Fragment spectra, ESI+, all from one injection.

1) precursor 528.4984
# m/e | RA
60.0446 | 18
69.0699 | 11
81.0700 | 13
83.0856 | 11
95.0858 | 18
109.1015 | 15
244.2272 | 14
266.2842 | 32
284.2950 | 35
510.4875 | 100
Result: The ion is C32H66NO4+. Likely class: Sphingolipids. (p = 1.00). Eluted at 12.8 min.
Peak assignments: 510.4875 = C32H64NO3+ loss of H2O; 284.2950 = C18H38NO+; 266.2842 = C18H36N+; 244.2272 = C14H30NO2+; 109.1015 = C8H13+; 95.0858 = C7H11+; 83.0856 = C6H11+; 81.0700 = C6H9+; 69.0699 = C5H9+; 60.0446 = C2H6NO+

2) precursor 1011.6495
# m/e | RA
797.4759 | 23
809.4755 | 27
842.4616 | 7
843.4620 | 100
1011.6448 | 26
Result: No annotation. Eluted at 12.8 min.

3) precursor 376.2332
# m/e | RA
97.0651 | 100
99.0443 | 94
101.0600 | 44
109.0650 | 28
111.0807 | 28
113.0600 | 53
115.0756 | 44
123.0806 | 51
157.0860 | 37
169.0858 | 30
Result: Likely formula C18H30O7 ([M+NH4]+, ion C18H34NO7+). (p = 0.95). Eluted at 12.9 min.
Peak assignments: 169.0858 = C9H13O3+; 157.0860 = C8H13O3+; 115.0756 = C6H11O2+; 113.0600 = C6H9O2+; 111.0807 = C7H11O+; 109.0650 = C7H9O+; 101.0600 = C5H9O2+; 99.0443 = C5H7O2+; 97.0651 = C6H9O+

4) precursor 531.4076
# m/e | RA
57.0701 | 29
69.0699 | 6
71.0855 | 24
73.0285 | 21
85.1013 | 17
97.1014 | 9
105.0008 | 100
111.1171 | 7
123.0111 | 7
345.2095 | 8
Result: C30H58O5S, [M+H]+: CCCCCCCCCCCCOC(=O)CCSCCC(=O)OCCCCCCC(O)CCCCC or an isomer (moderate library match). Chain isomers are possible. Eluted at 13.2 min.
Peak assignments: 345.2095 = C18H33O4S+ loss of C12H26O; 123.0111 = C3H7O3S+; 111.1171 = C8H15+; 105.0008 = C3H5O2S+; 97.1014 = C7H13+; 85.1013 = C6H13+; 73.0285 = C3H5O2+; 71.0855 = C5H11+

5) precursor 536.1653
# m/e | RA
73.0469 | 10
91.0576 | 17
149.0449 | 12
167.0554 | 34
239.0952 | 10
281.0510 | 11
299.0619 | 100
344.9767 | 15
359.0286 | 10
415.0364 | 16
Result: No annotation. Eluted at 13.8 min.

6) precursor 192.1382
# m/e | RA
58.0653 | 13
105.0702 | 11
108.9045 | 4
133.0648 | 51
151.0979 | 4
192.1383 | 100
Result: The ion is C12H18NO+. (p = 0.91). Eluted at 13.9 min.
Peak assignments: 192.1383 = precursor; 133.0648 = C9H9O+ loss of C3H9N; 105.0702 = C8H9+ loss of C4H9NO; 58.0653 = C3H8N+ loss of C9H10O
Candidates for C12H18NO [M]+, with the chance of each: 0.30 (4-acetylphenyl)methyl-trimethylazanium, CC(=O)c1ccc(C[N+](C)(C)C)cc1; 0.70 none of these

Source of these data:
Source given for the study: environmental samples
Mass spectrometer: Q Exactive
Preparation in this study: Seawater (200 L) filtered, acidified, solid phase extracted (PPL), eluted; analysed by LC-MS/MS in positive mode, data-dependent acquisition, Q Exactive.
Run details: extract: solid phase extraction (PPL); method: positive mode, MS2 DDA, Q Exactive; setting: pier surface seawater; material: surface seawater dissolved organic matter
Data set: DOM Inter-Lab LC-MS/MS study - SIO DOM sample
